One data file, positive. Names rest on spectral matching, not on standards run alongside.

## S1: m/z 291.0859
(259.115, 4)
(207.065, 14) = C11H11O4+ (C4H4O2 lost)
(179.070, 4) = C10H11O3+
(165.055, 15) = C9H9O3+
(161.059, 4) = C10H9O2+
(151.039, 3) = C8H7O3+
(147.044, 19) = C9H7O2+
(139.039, 100) = C7H7O3+
(123.044, 49) = C7H7O2+
(119.049, 2) = C8H7O+
Interpretation: C15H14O6, seen as [M+H]+. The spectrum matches epicatechin, Oc1cc(O)c2c(c1)OC(c1ccc(O)c(O)c1)C(O)C2 (MSI level 2). The spectrum does not separate it from 3`,4,4`,5,7-Pentahydroxyflavan (Oc1cc(O)c2c(c1)OC(c1ccc(O)c(O)c1)CC2O). Compound class: Phenylpropanoids and polyketides / Flavonoids. Retention time: 39 s.

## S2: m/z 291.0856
(207.065, 14) = C11H11O4+ (C4H4O2 lost)
(179.070, 3) = C10H11O3+
(165.054, 16) = C9H9O3+
(161.060, 5) = C10H9O2+
(151.039, 2) = C8H7O3+
(147.044, 21) = C9H7O2+
(139.039, 100) = C7H7O3+
(123.044, 49) = C7H7O2+
(119.049, 2) = C8H7O+
Interpretation: [M+H]+ of epicatechin (C15H14O6); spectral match. Oc1cc(O)c2c(c1)OC(c1ccc(O)c(O)c1)C(O)C2 Alternative with the same formula: 3`,4,4`,5,7-Pentahydroxyflavan (Oc1cc(O)c2c(c1)OC(c1ccc(O)c(O)c1)CC2O). Belongs to Phenylpropanoids and polyketides > Flavonoids. Retention time: 45 s.

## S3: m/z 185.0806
(185.081, 43) = C9H13O4+ precursor
(170.057, 7)
(154.062, 26) = C8H10O3+•
(153.054, 100) = C8H9O3+ (CH4O lost)
(139.039, 3) = C7H7O3+ (C2H6O lost)
(125.060, 32) = C7H9O2+ (C2H4O2 lost)
(110.036, 5)
Interpretation: [M+H]+ of 3,4,5-Trimethoxyphenol (C9H12O4); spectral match. COc1cc(O)cc(OC)c1OC. Belongs to Benzenoids > Phenols. Retention time: 60 s.

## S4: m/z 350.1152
(192.047, 24) = C10H10NOS+
(174.055, 20) = C10H8NO2+
(165.066, 3) = C8H9N2O2+
(164.052, 9) = C9H10NS+
(160.042, 24) = C6H10NO2S+
(118.065, 3) = C8H8N+
(114.037, 6) = C5H8NS+
(114.001, 13) = C4H4NOS+
(106.065, 100) = C7H8N+ (piece *C(N)c1ccccc1)
Interpretation: Level 2: Ampicillin | C16H19N3O4S | [M+H]+ | C(=O)(O)C1N2C(=O)C(NC(=O)C(N)c3ccccc3)C2SC1(C)C. Retention time: 65 s.

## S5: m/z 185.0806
(185.081, 42) = C9H13O4+ precursor
(170.057, 8)
(167.106, 3)
(154.062, 28) = C8H10O3+•
(153.054, 100) = C8H9O3+ (CH4O lost)
(149.096, 2)
(139.112, 2)
(139.039, 4) = C7H7O3+ (C2H6O lost)
(125.060, 33) = C7H9O2+ (C2H4O2 lost)
(121.101, 4)
(114.956, 2)
(110.036, 4)
(107.086, 3)
Interpretation: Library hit: 3,4,5-Trimethoxyphenol; C9H12O4; [M+H]+; COc1cc(O)cc(OC)c1OC. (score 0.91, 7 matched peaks). Retention time: 66 s.

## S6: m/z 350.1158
(218.027, 2) = C11H8NO2S+
(211.071, 5) = C9H11N2O4+
(192.048, 26) = C10H10NOS+
(174.055, 25) = C10H8NO2+
(164.053, 10) = C9H10NS+
(160.042, 22) = C6H10NO2S+
(118.065, 4) = C8H8N+
(114.037, 5) = C5H8NS+
(114.001, 11) = C4H4NOS+
(106.065, 100) = C7H8N+ (piece *C(N)c1ccccc1)
Interpretation: Putatively Ampicillin (C16H19N3O4S, [M+H]+): CC1(C)SC2C(NC(=O)C(N)c3ccccc3)C(=O)N2C1C(=O)O. (Organoheterocyclic compounds / Lactams). Retention time: 71 s.

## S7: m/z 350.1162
(211.071, 4) = C9H11N2O4+
(192.048, 25) = C10H10NOS+
(174.055, 22) = C10H8NO2+
(165.066, 3) = C8H9N2O2+
(164.053, 10) = C9H10NS+
(160.042, 24) = C6H10NO2S+
(118.065, 5) = C8H8N+
(114.037, 5) = C5H8NS+
(114.001, 11) = C4H4NOS+
(106.065, 100) = C7H8N+ (piece *C(N)c1ccccc1)
Interpretation: Putatively Ampicillin (C16H19N3O4S, [M+H]+): c1ccc(C(N)C(=O)NC2C(=O)N3C2SC(C)(C)C3C(=O)O)cc1. Belongs to Lactams. Retention time: 77 s.

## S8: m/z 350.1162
(218.027, 3) = C11H8NO2S+
(211.071, 3) = C9H11N2O4+
(192.047, 25) = C10H10NOS+
(174.055, 23) = C10H8NO2+
(165.066, 3) = C8H9N2O2+
(164.053, 9) = C9H10NS+
(160.042, 24) = C6H10NO2S+
(118.065, 4) = C8H8N+
(114.037, 5) = C5H8NS+
(114.001, 10) = C4H4NOS+
(106.065, 100) = C7H8N+ (piece *C(N)c1ccccc1)
Interpretation: [M+H]+, C16H19N3O4S, C(N)(C(=O)NC1C(=O)N2C1SC(C)(C)C2C(=O)O)c1ccccc1, Ampicillin [level 2]. Class: Lactams. Retention time: 89 s.

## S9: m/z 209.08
(209.081, 19) = C11H13O4+ precursor
(191.143, 26)
(191.106, 21)
(191.070, 17) = C11H11O3+ (H2O lost)
(181.086, 7) = C10H13O3+ (CO lost)
(177.054, 35) = C10H9O3+ (CH4O lost)
(173.132, 25)
(167.143, 12)
(163.111, 22)
(153.091, 17) = C9H13O2+ (C2O2 lost)
(151.112, 100)
(151.076, 8) = C9H11O2+ (C2H2O2 lost)
(149.132, 21)
(149.096, 16)
(149.060, 35) = C9H9O2+ (C2H4O2 lost)
(145.101, 18)
(145.028, 9)
(135.117, 8)
(135.080, 18) = C9H11O+ (C2H2O3 lost)
(133.101, 41)
(131.085, 15) = C10H11+ (CH2O4 lost)
(127.112, 8)
(127.076, 7) = C7H11O2+ (C4H2O2 lost)
(125.060, 8) = C7H9O2+ (C4H4O2 lost)
(123.117, 8)
(123.080, 96) = C8H11O+ (C3H2O3 lost)
(121.101, 26) = C9H13+ (C2O4 lost)
(121.065, 22) = C8H9O+ (C3H4O3 lost)
(119.086, 15) = C9H11+ (C2H2O4 lost)
(111.080, 11) = C7H11O+ (C4H2O3 lost)
(109.101, 27) = C8H13+ (C3O4 lost)
(109.065, 22) = C7H9O+
(107.086, 25) = C8H11+
(106.042, 9)
(105.070, 22) = C8H9+
(105.034, 8) = C7H5O+
Interpretation: Neutral formula C11H14O5 ([M+H-H2O]+); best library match Genipin, SMILES COC(=O)C1=COC(O)C2C(CO)=CCC12. Belongs to Prenol lipids. Retention time: 145 s.

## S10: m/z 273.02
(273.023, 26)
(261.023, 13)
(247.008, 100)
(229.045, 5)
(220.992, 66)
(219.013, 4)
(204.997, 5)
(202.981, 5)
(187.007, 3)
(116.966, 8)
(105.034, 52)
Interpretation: Unassigned. Retention time: 156 s.

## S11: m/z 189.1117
(189.112, 31) = C9H17O4+ precursor
(171.116, 3)
(171.102, 13) = C9H15O3+ (H2O lost)
(165.982, 3)
(153.091, 6) = C9H13O2+ (2 H2O lost)
(147.117, 3)
(143.107, 4) = C8H15O2+ (CH2O2 lost)
(137.987, 3)
(135.081, 8) = C9H11O+ (3 H2O lost)
(125.096, 100) = C8H13O+ (CH2O2 + H2O lost)
(119.086, 3)
(111.081, 2)
(107.086, 22) = C8H11+ (CH6O4 lost)
Interpretation: Level 3: C9H16O4 | [M+H]+ | Azelaic acid or isomer | C(CCCC(=O)O)CCCC(=O)O Shorthand FA 9:1;O2. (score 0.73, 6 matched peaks). Retention time: 160 s.

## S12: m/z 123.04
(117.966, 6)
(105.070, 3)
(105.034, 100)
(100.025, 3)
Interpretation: Unassigned. Retention time: 167 s.

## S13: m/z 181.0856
(181.086, 48) = C10H13O3+ precursor
(171.065, 2)
(163.111, 8)
(163.075, 58) = C10H11O2+ (H2O lost)
(145.101, 3)
(139.982, 9)
(139.112, 3)
(139.075, 3) = C8H11O2+ (C2H2O lost)
(135.117, 11)
(135.080, 100) = C9H11O+ (CH2O2 lost)
(125.059, 2)
(123.081, 4)
(121.101, 14)
(121.065, 22) = C8H9O+ (C2H4O2 lost)
(119.086, 3)
(117.070, 5)
(111.968, 2)
(111.081, 2)
(111.044, 4)
(109.065, 2)
(107.086, 17)
(107.049, 8) = C7H7O+ (C3H6O2 lost)
(105.070, 3) = C8H9+ (C2H4O3 lost)
(105.034, 2)
Interpretation: C10H12O3, [M+H]+: 1-acetyl-2,4-dimethoxybenzene or an isomer (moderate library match). COc1ccc(C(C)=O)c(OC)c1. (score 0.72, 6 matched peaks). Retention time: 194 s.

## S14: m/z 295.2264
(295.226, 28) = C18H31O3+ precursor
(277.216, 100) = C18H29O2+ (H2O lost)
(259.205, 23) = C18H27O+ (2 H2O lost)
(249.220, 13) = C17H29O+ (CH2O2 lost)
(241.195, 15) = C18H25+ (3 H2O lost)
(189.112, 14)
(179.143, 23) = C12H19O+
(175.112, 24)
(173.132, 14)
(171.117, 18)
(165.127, 40) = C11H17O+
(163.111, 29) = C11H15O+
(161.132, 37) = C12H17+
(157.101, 15)
(151.112, 71) = C10H15O+
(149.132, 32) = C11H17+
(149.096, 16)
(147.117, 50) = C11H15+
(145.101, 20) = C11H13+
(139.111, 19) = C9H15O+
(137.096, 19) = C9H13O+
(135.117, 38) = C10H15+
(133.101, 57) = C10H13+
(131.085, 18) = C10H11+
(127.112, 14)
(125.096, 59)
(123.117, 19) = C9H15+
(123.080, 20)
(121.101, 48) = C9H13+
(119.085, 34) = C9H11+
(117.070, 15)
(113.096, 15)
(111.081, 40) = C7H11O+
(109.101, 37) = C8H13+
(107.086, 51) = C8H11+
(105.070, 32) = C8H9+
Interpretation: Level 3: C18H30O3 | [M+H]+ | FA 18:3;O or isomer. (fatty acid). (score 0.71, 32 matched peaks). Retention time: 224 s.

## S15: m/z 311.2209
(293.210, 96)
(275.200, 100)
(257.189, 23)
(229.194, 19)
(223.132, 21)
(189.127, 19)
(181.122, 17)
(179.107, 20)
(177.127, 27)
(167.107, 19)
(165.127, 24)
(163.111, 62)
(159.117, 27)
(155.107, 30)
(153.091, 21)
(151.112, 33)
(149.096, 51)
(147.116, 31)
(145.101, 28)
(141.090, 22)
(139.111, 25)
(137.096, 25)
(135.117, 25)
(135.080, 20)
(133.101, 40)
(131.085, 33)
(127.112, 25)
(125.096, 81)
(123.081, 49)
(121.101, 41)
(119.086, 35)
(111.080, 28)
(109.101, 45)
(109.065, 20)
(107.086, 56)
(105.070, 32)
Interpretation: No confident match or formula. Retention time: 235 s.

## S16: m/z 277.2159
(277.216, 100) = C18H29O2+ precursor
(263.080, 11)
(259.205, 17) = C18H27O+ (H2O lost)
(245.070, 11)
(241.194, 10) = C18H25+ (2 H2O lost)
(236.098, 21)
(231.174, 12) = C16H23O+ (C2H6O lost)
(221.153, 10) = C14H21O2+ (C4H8 lost)
(217.195, 11) = C16H25+ (C2H4O2 lost)
(207.138, 10) = C13H19O2+ (C5H10 lost)
(185.132, 12)
(175.148, 11) = C13H19+
(175.112, 14) = C12H15O+
(173.132, 10) = C13H17+
(171.117, 13)
(163.148, 11) = C12H19+
(163.112, 15) = C11H15O+
(161.132, 17) = C12H17+
(161.096, 11)
(159.116, 13) = C12H15+
(149.132, 36) = C11H17+
(149.096, 16) = C10H13O+
(147.117, 28) = C11H15+
(145.101, 13) = C11H13+
(135.117, 46) = C10H15+
(135.080, 13)
(133.101, 26) = C10H13+
(131.085, 14) = C10H11+
(125.097, 19)
(123.117, 13) = C9H15+
(121.101, 50) = C9H13+
(119.085, 28) = C9H11+
(111.081, 10)
(109.102, 24) = C8H13+
(107.086, 46) = C8H11+
(105.070, 17) = C8H9+
Interpretation: C18H30O3, [M+H-H2O]+: FA 18:3;O or an isomer (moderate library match). (fatty acid). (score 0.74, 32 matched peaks). Retention time: 238 s.

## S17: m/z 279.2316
(279.231, 78) = C18H31O2+ precursor
(261.221, 48) = C18H29O+ (H2O lost)
(243.210, 20) = C18H27+ (2 H2O lost)
(233.226, 13) = C17H29+ (CH2O2 lost)
(219.211, 21) = C16H27+ (C2H4O2 lost)
(187.148, 13)
(181.122, 11) = C11H17O2+ (C7H14 lost)
(177.127, 11) = C12H17O+
(173.132, 21)
(163.148, 10) = C12H19+
(163.111, 19) = C11H15O+
(161.132, 12) = C12H17+
(159.116, 16)
(153.127, 24)
(151.148, 15) = C11H19+
(151.111, 9)
(149.132, 38) = C11H17+
(149.096, 25) = C10H13O+
(149.023, 48)
(147.117, 19) = C11H15+
(145.101, 16) = C11H13+
(137.132, 26) = C10H17+
(135.117, 76) = C10H15+
(135.080, 19) = C9H11O+
(133.101, 39) = C10H13+
(131.086, 25) = C10H11+
(127.112, 44)
(123.117, 42) = C9H15+
(123.080, 9)
(121.101, 60) = C9H13+
(119.086, 18) = C9H11+
(113.096, 48)
(111.081, 11)
(109.101, 100) = C8H13+
(107.086, 54) = C8H11+
(105.070, 18) = C8H9+
Interpretation: Tentative: FA 18:3 (C18H30O2, [M+H]+). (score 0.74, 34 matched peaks). Retention time: 266 s.

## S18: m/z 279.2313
(279.231, 96) = C18H31O2+ precursor
(261.221, 53) = C18H29O+ (H2O lost)
(243.210, 31) = C18H27+ (2 H2O lost)
(233.226, 18) = C17H29+ (CH2O2 lost)
(219.211, 33) = C16H27+ (C2H4O2 lost)
(187.148, 11)
(181.122, 12) = C11H17O2+ (C7H14 lost)
(177.127, 13) = C12H17O+
(173.132, 22)
(167.107, 12) = C10H15O2+
(165.127, 14)
(163.148, 12) = C12H19+
(163.111, 24) = C11H15O+
(161.133, 12) = C12H17+
(159.117, 22)
(153.127, 23)
(151.111, 11)
(149.132, 30) = C11H17+
(149.096, 46) = C10H13O+
(149.023, 74)
(147.117, 30) = C11H15+
(145.101, 25) = C11H13+
(137.132, 30) = C10H17+
(135.117, 66) = C10H15+
(135.080, 34) = C9H11O+
(133.101, 32) = C10H13+
(131.085, 30) = C10H11+
(127.112, 66)
(123.117, 48) = C9H15+
(121.101, 77) = C9H13+
(119.086, 24) = C9H11+
(117.070, 11)
(113.096, 31)
(109.101, 100) = C8H13+
(107.086, 76) = C8H11+
(105.070, 11) = C8H9+
Interpretation: [M+H]+ of C18H30O2. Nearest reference: FA 18:3; the fit is partial. Double-bond position and branching are not determined. (fatty acid). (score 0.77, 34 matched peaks). Retention time: 284 s.

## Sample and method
The study covers: Homo sapiens, Felis catus
Instrument: qExactive
Method: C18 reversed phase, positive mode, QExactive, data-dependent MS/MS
Extract: 70% methanol swab extract
Study: Fermentation Festival Samples GNPS
